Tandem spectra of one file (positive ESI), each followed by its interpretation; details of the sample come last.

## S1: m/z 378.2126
80.0498 / 40 | 85.0649 / 48 <C5H9O+> | 95.0856 / 40 <C7H11+> | 97.0649 / 100 <C6H9O+> | 99.0442 / 93 <C5H7O2+> |
101.0600 / 40 <C5H9O2+> | 111.0808 / 37 <C7H11O+> | 113.0596 / 42 <C6H9O2+> | 115.0756 / 39 <C6H11O2+> | 123.0805 / 57 <C8H11O+>
What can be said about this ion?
The ion is C17H32NO8+. Eluted at 10.2 min.

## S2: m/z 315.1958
79.0545 / 24 <C6H7+> | 91.0543 / 14 <C7H7+> | 93.0700 / 15 <C7H9+> | 95.0856 / 14 <C7H11+> | 105.0699 / 14 <C8H9+> |
107.0492 / 100 <C7H7O+> | 107.0856 / 13 <C8H11+> | 119.0857 / 14 <C9H11+> | 135.0806 / 37 <C9H11O+> | 315.1931 / 49 <precursor>
What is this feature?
The ion is C20H27O3+. Eluted at 10.3 min.

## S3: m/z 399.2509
83.0858 / 27 <C6H11+> | 98.9843 / 19 <H4O4P+> | 101.0962 / 38 <C6H13O+ from *CCOCCCC> | 124.9999 / 6 <C2H6O4P+> | 143.0105 / 18 <C2H8O5P+> |
199.0732 / 100 <C6H16O5P+> | 225.0888 / 2 <C8H18O5P+> | 243.0996 / 3 <C8H20O6P+> | 299.1621 / 40 <C12H28O6P+ from *OP(=O)(OCCOCCCC)OCCOCCCC> | 399.2509 / 8 <precursor>
Identity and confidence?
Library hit: Tri(butoxyethyl)phosphate; C18H39O7P; [M+H]+; C(CC)COCCOP(=O)(OCCOCCCC)OCCOCCCC. Eluted at 10.4 min.

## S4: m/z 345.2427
81.0701 / 51 <C6H9+> | 95.0856 / 54 <C7H11+> | 107.0856 / 92 <C8H11+> | 109.1013 / 55 <C8H13+> | 119.0857 / 85 <C9H11+> |
121.1013 / 62 <C9H13+> | 123.1169 / 100 <C9H15+> | 133.1012 / 60 <C10H13+> | 145.1012 / 45 <C11H13+> | 285.2213 / 79 <C20H29O+ (C2H4O2 lost)>
Annotation?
The ion is C22H33O3+. Eluted at 10.5 min.

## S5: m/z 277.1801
81.0701 / 12 <C6H9+> | 95.0856 / 5 <C7H11+> | 109.0649 / 6 <C7H9O+> | 111.0441 / 13 <C6H7O2+> | 121.1013 / 5 <C9H13+> |
137.0598 / 100 <C8H9O2+> | 147.1170 / 6 <C11H15+> | 231.1750 / 7 <C16H23O+ (CH2O2 lost)> | 249.1851 / 5 <C16H25O2+ (CO lost)> | 277.1783 / 27 <precursor>
What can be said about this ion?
The ion is C17H25O3+. Eluted at 10.6 min.

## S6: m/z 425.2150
123.0417 / 85 <C5H8NaO2+> | 137.0574 / 28 <C6H10NaO2+> | 177.0888 / 19 <C9H14NaO2+> | 179.0677 / 38 <C8H12NaO3+> | 181.0836 / 19 <C8H14NaO3+> |
193.0831 / 23 <C9H14NaO3+> | 195.0994 / 24 <C9H16NaO3+> | 237.1099 / 100 <C11H18NaO4+> | 295.1516 / 38 <C14H24NaO5+> | 425.2127 / 79 <precursor>
Identity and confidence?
Ion C20H34NaO8+, likely [M+Na]+ of C20H34O8; structure open. Eluted at 10.7 min.

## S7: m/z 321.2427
95.0857 / 10 <C7H11+> | 109.0649 / 9 <C7H9O+> | 137.0961 / 24 <C9H13O+> | 165.1276 / 60 <C11H17O+> | 177.1273 / 8 <C12H17O+> |
184.8893 / 18 | 191.0679 / 9 | 261.2226 / 8 | 289.2163 / 46 <C19H29O2+ (CH4O lost)> | 321.2419 / 100 <precursor>
What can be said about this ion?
The ion is C20H33O3+. Eluted at 10.7 min.

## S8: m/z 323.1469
81.0701 / 11 <C6H9+> | 93.0700 / 12 <C7H9+> | 95.0856 / 11 <C7H11+> | 99.0805 / 12 <C6H11O+> | 121.1012 / 13 <C9H13+> |
207.1745 / 55 | 235.1307 / 14 <C12H20NaO3+ (C3H4O3 lost)> | 265.1050 / 29 <C12H18NaO5+ (C3H6O lost)> | 305.2477 / 24 | 323.1469 / 100 <precursor>
Identity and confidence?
Ion C15H24NaO6+, likely [M+Na]+ of C15H24O6; structure open. Eluted at 10.8 min.

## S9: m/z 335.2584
81.0701 / 7 <C6H9+> | 95.0856 / 8 <C7H11+> | 109.0648 / 5 <C7H9O+> | 109.1014 / 5 <C8H13+> | 123.0804 / 11 <C8H11O+> |
151.1119 / 59 <C10H15O+> | 179.1431 / 10 <C12H19O+> | 277.1413 / 9 | 303.2321 / 8 <C20H31O2+ (CH4O lost)> | 335.2582 / 100 <precursor>
Which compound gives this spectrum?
Ion C21H35O3+, likely [M+H]+ of C21H34O3; structure open. Eluted at 10.9 min.
Structure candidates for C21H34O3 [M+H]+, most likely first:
CCCc1oc(C=CCCCCCCCCC(=O)OC)c(C)c1C (in silico), p=0.16
COC(=O)CC(C)CCC1(C)C2=C(CCC1C)C(C)(C)C(=O)CC2, p=0.03
other, p=0.81

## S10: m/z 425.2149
123.0417 / 82 <C5H8NaO2+> | 137.0574 / 29 <C6H10NaO2+> | 179.0679 / 37 <C8H12NaO3+> | 181.0840 / 20 <C8H14NaO3+> | 193.0838 / 26 <C9H14NaO3+> |
195.0994 / 25 <C9H16NaO3+> | 237.1099 / 100 <C11H18NaO4+> | 295.1513 / 31 <C14H24NaO5+> | 351.1773 / 16 <C17H28NaO6+ (C3H6O2 lost)> | 425.2138 / 93 <precursor>
Best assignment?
Ion C20H34NaO8+, likely [M+Na]+ of C20H34O8; structure open. Eluted at 10.9 min.

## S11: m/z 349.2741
95.0855 / 11 <C7H11+> | 109.0648 / 15 <C7H9O+> | 119.0860 / 11 <C9H11+> | 123.0804 / 14 <C8H11O+> | 165.1276 / 77 <C11H17O+> |
177.1276 / 11 <C12H17O+> | 179.1430 / 13 <C12H19O+> | 289.2524 / 12 <C20H33O+ (C2H4O2 lost)> | 317.2479 / 100 <C21H33O2+ (CH4O lost)> | 349.2728 / 99 <precursor>
Which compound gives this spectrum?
The ion is C22H37O3+. Eluted at 11.0 min.

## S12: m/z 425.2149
123.0417 / 70 <C5H8NaO2+> | 137.0576 / 33 <C6H10NaO2+> | 179.0681 / 40 <C8H12NaO3+> | 181.0842 / 25 <C8H14NaO3+> | 193.0835 / 26 <C9H14NaO3+> |
195.0996 / 25 <C9H16NaO3+> | 237.1099 / 100 <C11H18NaO4+> | 295.1519 / 28 <C14H24NaO5+> | 351.1780 / 18 <C17H28NaO6+ (C3H6O2 lost)> | 425.2132 / 83 <precursor>
Best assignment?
Ion C20H34NaO8+, likely [M+Na]+ of C20H34O8; structure open. Eluted at 11.0 min.

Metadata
Species named by the depositors: Coral
Instrument: Q Exactive
Study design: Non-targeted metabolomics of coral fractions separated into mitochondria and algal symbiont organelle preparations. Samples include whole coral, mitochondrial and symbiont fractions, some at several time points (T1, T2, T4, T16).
Data set: Coral Organelles
Tags: Coral, non-targted metabolomics
